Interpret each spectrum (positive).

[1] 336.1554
{70.0658  100 <C4H8N+> | 71.0692  29 | 72.0815  11 <C4H10N+> | 84.0449  9 <C4H6NO+> | 84.0814  8 <C5H10N+> | 86.0969  14 <C5H12N+> | 88.0397  4 | 115.0504  3 | 115.0871  4 <C5H11N2O+> | 120.0811  30 <C8H10N+> | 127.0504  28 <C5H7N2O2+> | 127.0868  53 <C6H11N2O+> | 128.0704  4 | 128.0905  32 | 129.0663  3 | 129.1026  5 <C6H13N2O+> | 136.0760  5 <C8H10NO+> | 138.0187  4 | 155.0451  17 <C6H7N2O3+> | 155.0816  33 <C7H11N2O2+> | 156.0851  19 | 159.1132  3 | 166.0867  6 <C9H12NO2+> | 172.0720  24 <C6H10N3O3+> | 173.0926  6 <C7H13N2O3+> | 189.1014  3 | 200.0707  4 | 217.0975  19 <C12H13N2O2+> | 229.0980  4 | 245.0929  4 <C13H13N2O3+> | 263.1050  4 | 274.1195  17 <C14H16N3O3+> | 280.1379  11}
Result: Likely formula C16H21N3O5 ([M+H]+, ion C16H22N3O5+). It comes off at 6.1 min.

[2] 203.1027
{70.0658  25 <C4H8N+> | 74.0607  27 <C3H8NO+> | 82.0657  28 <C5H8N+> | 86.0606  5 <C4H8NO+> | 86.0970  5 <C5H12N+> | 88.0399  47 <C3H6NO2+> | 98.0605  6 <C5H8NO+> | 100.0761  3 | 112.0761  8 <C6H10NO+> | 114.0553  25 <C5H8NO2+> | 116.0709  100 <C5H10NO2+> | 143.0535  3 | 144.0655  5 <C6H10NO3+> | 157.0972  4 | 171.9760  4 | 185.0641  4 | 203.1025  10 <C8H15N2O4+ (precursor)>}
Result: Ion formula C8H15N2O4+; adduct and structure open. It comes off at 6.2 min.
Chance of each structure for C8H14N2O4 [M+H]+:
Ser-Pro, NC(CO)C(=O)N1CCCC1C(=O)O: 0.20
something else: 0.80

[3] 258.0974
{70.0659  55 <C4H8N+> | 72.0815  19 <C4H10N+> | 84.0450  15 <C4H6NO+> | 84.0814  12 <C5H10N+> | 86.0970  37 <C5H12N+> | 96.0448  19 <C5H6NO+> | 97.0289  3 | 98.0605  7 <C5H8NO+> | 101.0715  5 | 110.0715  6 | 112.0875  4 | 114.0553  5 <C5H8NO2+> | 115.0869  3 | 116.0711  9 <C5H10NO2+> | 120.0813  4 <C8H10N+> | 126.0550  8 <C6H8NO2+> | 129.1025  8 | 138.0551  100 <C7H8NO2+> | 140.0710  3 | 143.1181  5 | 157.1083  3 | 158.0925  4 | 164.0231  5 | 164.0708  5 <C9H10NO2+> | 168.0658  6 <C8H10NO3+> | 175.1194  10 | 194.0816  9 <C10H12NO3+> | 210.0765  7 <C10H12NO4+> | 212.0916  4 <C10H14NO4+> | 222.0761  10 <C11H12NO4+> | 240.0864  4 | 253.1666  4 | 258.0969  36 <C11H16NO6+ (precursor)>}
Result: Ion formula C11H16NO6+; adduct and structure open. It comes off at 6.5 min.

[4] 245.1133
{70.0294  19 <C3H4NO+> | 70.0658  17 <C4H8N+> | 71.0691  4 | 72.0815  4 <C4H10N+> | 74.0243  16 <C2H4NO2+> | 86.0970  100 <C5H12N+> | 88.0398  16 <C3H6NO2+> | 110.0240  5 <C5H4NO2+> | 112.0760  4 | 116.0708  5 <C5H10NO2+> | 132.1020  30 <C6H14NO2+> | 141.1024  5 <C7H13N2O+> | 155.1179  11 <C8H15N2O+> | 166.0863  8 <C9H12NO2+> | 183.1128  4 | 184.0969  4 | 201.1234  70 <C9H17N2O3+> | 212.0918  7 | 229.1188  3}
Result: Ion formula C10H17N2O5+; adduct and structure open. Likely class: Carboxylic acids and derivatives. It comes off at 6.2 min.

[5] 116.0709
{70.0658  100 <C4H8N+> | 74.0607  4 <C3H8NO+> | 74.9382  10 | 75.0267  4 | 92.9486  7 | 93.0371  19 | 116.0709  32 <C5H10NO2+ (precursor)>}
Result: Likely formula C5H9NO2 ([M+H]+, ion C5H10NO2+). It comes off at 6.5 min.
Chance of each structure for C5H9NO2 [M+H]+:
Proline, O=C(O)C1CCCN1: 0.20
something else: 0.80

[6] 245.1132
{70.0658  100 <C4H8N+> | 74.0607  3 | 82.0657  5 <C5H8N+> | 86.0606  4 | 88.0398  7 <C3H6NO2+> | 112.0760  31 <C6H10NO+> | 114.0552  13 <C5H8NO2+> | 116.0708  16 <C5H10NO2+> | 203.1026  7 <C8H15N2O4+>}
Result: Likely formula C10H16N2O5 ([M+H]+, ion C10H17N2O5+). Likely class: Carboxylic acids and derivatives. It comes off at 6.8 min.
Chance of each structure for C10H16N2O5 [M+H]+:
CC(=O)N1CCCC1C(=O)NC(CO)C(=O)O (in silico): 0.09
Prolylglutamic acid, O=C(O)CCC(NC(=O)C1CCCN1)C(=O)O: 0.03
something else: 0.88

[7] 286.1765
{70.0658  100 <C4H8N+> | 71.0691  3 | 72.0814  26 <C4H10N+> | 84.0450  10 <C4H6NO+> | 84.0813  17 <C5H10N+> | 86.0607  3 | 86.0970  68 <C5H12N+> | 98.0603  4 | 110.0717  6 <C5H8N3+> | 112.0760  6 <C6H10NO+> | 112.0874  3 | 114.0551  3 | 115.0873  4 | 116.0709  26 <C5H10NO2+> | 123.0444  6 <C7H7O2+> | 127.0506  4 | 127.0866  12 <C6H11N2O+> | 129.1025  7 <C6H13N2O+> | 130.0863  5 <C6H12NO2+> | 140.0710  3 | 143.1182  10 <C7H15N2O+> | 150.0555  5 <C8H8NO2+> | 155.0814  11 <C7H11N2O2+> | 165.0553  3 | 169.1334  7 <C9H17N2O+> | 171.1131  4 <C8H15N2O2+> | 173.0922  22 <C7H13N2O3+> | 175.1194  5 | 187.1083  5 <C8H15N2O3+> | 196.0603  5 | 197.1290  8 <C10H17N2O2+> | 214.0711  4 | 229.1542  4 | 286.1764  11 <C13H24N3O4+ (precursor)>}
Result: Likely formula C13H23N3O4 ([M+H]+, ion C13H24N3O4+). It comes off at 6.6 min.
Chance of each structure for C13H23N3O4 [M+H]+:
Gly-Pro-Ile, CCC(C)C(NC(=O)C1CCCN1C(=O)CN)C(=O)O: 0.15
Gly-Pro-Leu, CC(C)CC(NC(=O)C1CCCN1C(=O)CN)C(=O)O: 0.10
something else: 0.75

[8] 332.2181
{70.0658  18 <C4H8N+> | 72.0815  45 <C4H10N+> | 73.0848  10 | 84.0451  17 <C4H6NO+> | 84.0814  15 <C5H10N+> | 86.0970  100 <C5H12N+> | 87.1003  32 | 88.0763  8 <C4H10NO+> | 89.1078  5 <C4H13N2+> | 105.0663  7 <C3H9N2O2+> | 110.0717  7 <C5H8N3+> | 112.1124  11 <C7H14N+> | 129.1022  5 <C6H13N2O+> | 130.0503  22 <C5H8NO3+> | 130.0652  50 <C9H8N+> | 132.0810  26 <C9H10N+> | 137.0657  6 | 147.0764  17 <C5H11N2O3+> | 154.0497  9 <C7H8NO3+> | 158.1178  26 <C8H16NO2+> | 159.0917  76 <C10H11N2+> | 160.0755  6 <C10H10NO+> | 170.0601  52 <C11H8NO+> | 172.0602  13 <C7H10NO4+> | 185.0558  5 | 185.1652  18 <C10H21N2O+> | 186.1686  31 | 187.0874  6 | 200.1841  6 | 213.1602  7 <C11H21N2O2+> | 214.1630  17 | 216.1421  4 | 261.0876  18 | 299.1035  18 | 315.2104  5 | 316.1298  16}
Result: Likely formula C15H29N3O5 ([M+H]+, ion C15H30N3O5+). It comes off at 6.3 min.

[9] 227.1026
{70.0658  100 <C4H8N+> | 82.0657  30 <C5H8N+> | 86.0606  4 | 86.0970  6 <C5H12N+> | 96.0448  6 <C5H6NO+> | 98.0605  7 <C5H8NO+> | 112.0760  44 <C6H10NO+> | 113.0713  4 | 114.0553  32 <C5H8NO2+> | 116.0709  3 | 124.0759  6 <C7H10NO+> | 125.0711  3 | 156.0655  6 <C7H10NO3+> | 157.0972  5 <C7H13N2O2+> | 185.0922  7 <C8H13N2O3+> | 186.0762  3 | 203.9386  4 | 227.1026  40 <C10H15N2O4+ (precursor)>}
Result: Ion formula C10H15N2O4+; adduct and structure open. Likely class: Carboxylic acids and derivatives. It comes off at 6.7 min.

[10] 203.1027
{70.0658  27 <C4H8N+> | 74.0607  28 <C3H8NO+> | 82.0657  28 <C5H8N+> | 86.0606  5 <C4H8NO+> | 86.0969  4 | 88.0398  47 <C3H6NO2+> | 98.0604  6 <C5H8NO+> | 100.0760  3 | 112.0760  7 <C6H10NO+> | 114.0552  23 <C5H8NO2+> | 116.0708  100 <C5H10NO2+> | 144.0655  5 <C6H10NO3+> | 157.0971  4 | 203.1023  9 <C8H15N2O4+ (precursor)>}
Result: Ion formula C8H15N2O4+; adduct and structure open. It comes off at 6.6 min.
Chance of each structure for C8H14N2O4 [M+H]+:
Ser-Pro, NC(CO)C(=O)N1CCCC1C(=O)O: 0.20
something else: 0.80

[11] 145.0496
{71.0134  3 | 71.0498  24 <C4H7O+> | 81.0341  12 <C5H5O+> | 83.0134  15 <C4H3O2+> | 83.0497  3 | 85.0290  19 <C4H5O2+> | 86.0323  4 | 86.0606  13 | 97.0081  4 | 97.0289  10 <C5H5O2+> | 99.0445  100 <C5H7O2+> | 101.0238  5 <C4H5O3+> | 121.9665  9 | 122.0195  31 | 127.0392  24 <C6H7O3+> | 145.0497  28 <C6H9O4+ (precursor)>}
Result: Ion formula C6H9O4+; adduct and structure open. It comes off at 6.5 min.

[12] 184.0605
{70.0658  3 | 84.0450  46 <C4H6NO+> | 86.0607  3 | 96.0449  8 <C5H6NO+> | 110.0604  4 <C6H8NO+> | 112.0760  4 <C6H10NO+> | 114.0553  78 <C5H8NO2+> | 124.0759  8 | 130.0498  5 <C5H8NO3+> | 138.0551  8 <C7H8NO2+> | 142.0500  100 <C6H8NO3+> | 142.1228  4 | 156.0656  3 | 184.0606  25 <C8H10NO4+ (precursor)>}
Result: Ion formula C8H10NO4+; adduct and structure open. Likely class: Carboxylic acids and derivatives. It comes off at 6.5 min.
Chance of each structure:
1-(2-carboxyethyl)-5-oxopyrrolidine-2-carboxylic acid, O=C(O)CCN1C(=O)CCC1C(=O)O as [M+H-H2O]+: 0.51
2-(1-carboxyethylamino)pentanedioic acid, CC(NC(CCC(=O)O)C(=O)O)C(=O)O as [M+H-2H2O]+: 0.04
something else: 0.45

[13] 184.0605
{84.0450  47 <C4H6NO+> | 96.0448  5 <C5H6NO+> | 114.0553  78 <C5H8NO2+> | 130.0500  4 <C5H8NO3+> | 138.0551  3 | 142.0500  100 <C6H8NO3+> | 184.0606  21 <C8H10NO4+ (precursor)>}
Result: Ion formula C8H10NO4+; adduct and structure open. Likely class: Carboxylic acids and derivatives. It comes off at 6.1 min.
Chance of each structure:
1-(2-carboxyethyl)-5-oxopyrrolidine-2-carboxylic acid, O=C(O)CCN1C(=O)CCC1C(=O)O as [M+H-H2O]+: 0.51
2-(1-carboxyethylamino)pentanedioic acid, CC(NC(CCC(=O)O)C(=O)O)C(=O)O as [M+H-2H2O]+: 0.04
something else: 0.45

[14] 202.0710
{84.0450  28 <C4H6NO+> | 96.0448  4 <C5H6NO+> | 114.0553  52 <C5H8NO2+> | 130.0501  4 <C5H8NO3+> | 142.0500  100 <C6H8NO3+> | 156.0655  6 <C7H10NO3+> | 184.0606  73 <C8H10NO4+> | 202.0709  6 <C8H12NO5+ (precursor)>}
Result: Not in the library, but it fragments like N-acetyl-dl-glutamic acid (CC(=O)NC(CCC(=O)O)C(=O)O) offset by +12.0000 = +C. Formula C8H11NO5, [M+H]+. The formula is firmer than the structure. It comes off at 6.4 min.

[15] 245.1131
{70.0294  21 <C3H4NO+> | 70.0658  34 <C4H8N+> | 71.0692  6 | 72.0814  6 <C4H10N+> | 74.0244  17 <C2H4NO2+> | 86.0970  100 <C5H12N+> | 88.0399  16 <C3H6NO2+> | 104.0533  3 | 112.0760  8 <C6H10NO+> | 116.0710  10 <C5H10NO2+> | 120.0811  3 | 132.1021  28 <C6H14NO2+> | 141.1023  3 | 155.1179  11 <C8H15N2O+> | 166.0863  7 <C9H12NO2+> | 183.1128  3 | 201.1235  71 <C9H17N2O3+> | 212.0918  6 | 229.1191  3}
Result: Ion formula C10H17N2O5+; adduct and structure open. Likely class: Carboxylic acids and derivatives. It comes off at 6.3 min.

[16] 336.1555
{70.0659  100 <C4H8N+> | 71.0632  3 | 71.0692  23 | 72.0815  16 <C4H10N+> | 84.0453  7 <C4H6NO+> | 84.0816  9 <C5H10N+> | 86.0970  12 <C5H12N+> | 88.0403  4 | 98.0605  5 <C5H8NO+> | 102.0556  5 <C4H8NO2+> | 115.0874  4 | 116.0711  3 | 120.0810  15 <C8H10N+> | 127.0503  11 <C5H7N2O2+> | 127.0868  39 <C6H11N2O+> | 128.0904  26 | 129.1029  7 <C6H13N2O+> | 136.0761  4 | 155.0453  4 <C6H7N2O3+> | 155.0814  28 <C7H11N2O2+> | 156.0853  18 | 159.1135  7 <C7H15N2O2+> | 160.1169  9 | 166.0870  3 | 172.0740  7 | 175.1191  3 | 177.1027  3 | 217.0984  6 <C12H13N2O2+> | 274.1198  6 <C14H16N3O3+> | 280.1374  9 | 293.1535  3 | 320.1308  4}
Result: Likely formula C16H21N3O5 ([M+H]+, ion C16H22N3O5+). It comes off at 6.2 min.

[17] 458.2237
{70.0658  100 <C4H8N+> | 72.0815  16 <C4H10N+> | 83.0614  6 <C4H7N2+> | 84.0452  6 <C4H6NO+> | 84.0817  8 <C5H10N+> | 86.0970  30 <C5H12N+> | 87.0560  4 <C3H7N2O+> | 112.0876  3 | 115.0877  3 | 116.0707  10 <C5H10NO2+> | 129.1024  13 <C6H13N2O+> | 130.0870  4 <C6H12NO2+> | 147.1135  6 <C6H15N2O2+> | 154.0980  4 <C7H12N3O+> | 169.0972  3 | 169.1342  8 <C9H17N2O+> | 175.1198  5 <C6H15N4O2+> | 181.0619  7 <C8H9N2O3+> | 185.0928  5 <C8H13N2O3+> | 185.1653  4 <C10H21N2O+> | 187.1076  10 <C8H15N2O3+> | 196.0616  3 | 198.0881  9 <C8H12N3O3+> | 213.0878  8 <C9H13N2O4+> | 213.1609  6 <C11H21N2O2+> | 215.1392  50 <C10H19N2O3+> | 226.0825  10 <C9H12N3O4+> | 229.1186  4 <C10H17N2O4+> | 229.1553  3 | 244.0934  4 <C9H14N3O5+> | 246.1817  4 | 302.1356  6 <C12H20N3O6+> | 440.2144  8 <C19H30N5O7+> | 458.2268  4 <C19H32N5O8+ (precursor)>}
Result: Likely formula C19H31N5O8 ([M+H]+, ion C19H32N5O8+). It comes off at 6.4 min.
Chance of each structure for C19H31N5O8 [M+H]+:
CC(C)C(NC(=O)C1CCCN1C(=O)C(CC(=O)O)NC(=O)C(N)CCC(N)=O)C(=O)O (in silico): 0.11
something else: 0.89

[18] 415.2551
{70.0658  100 <C4H8N+> | 72.0813  6 <C4H10N+> | 74.0607  6 <C3H8NO+> | 83.0610  5 <C4H7N2+> | 84.0450  5 <C4H6NO+> | 84.0812  6 <C5H10N+> | 86.0970  26 <C5H12N+> | 93.0451  6 <C5H5N2+> | 98.0604  9 <C5H8NO+> | 110.0716  81 <C5H8N3+> | 116.0710  6 <C5H10NO2+> | 129.1014  4 | 144.0654  6 <C6H10NO3+> | 155.0809  3 | 156.0768  5 <C6H10N3O2+> | 169.1338  4 <C9H17N2O+> | 173.0925  4 <C7H13N2O3+> | 183.1129  3 | 187.1078  80 <C8H15N2O3+> | 199.1088  5 <C9H15N2O3+> | 201.1237  5 <C9H17N2O3+> | 215.1389  10 <C10H19N2O3+> | 217.1174  4 | 268.2018  99 <C14H26N3O2+> | 300.1544  3 | 302.1337  4 | 314.2080  14 <C15H28N3O4+> | 331.1271  3 | 387.1985  4 | 397.2454  17 <C19H33N4O5+> | 415.2565  67 <C19H35N4O6+ (precursor)>}
Result: Likely formula C19H34N4O6 ([M+H]+, ion C19H35N4O6+). It comes off at 6.7 min.

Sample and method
Organism or sample type: Streptomyces clavuligerus
Sample metadata: strain: ATCC 27064
Data set: Streptomyces clavuligerus Lab
Tags: Specialized metabolites
Accession: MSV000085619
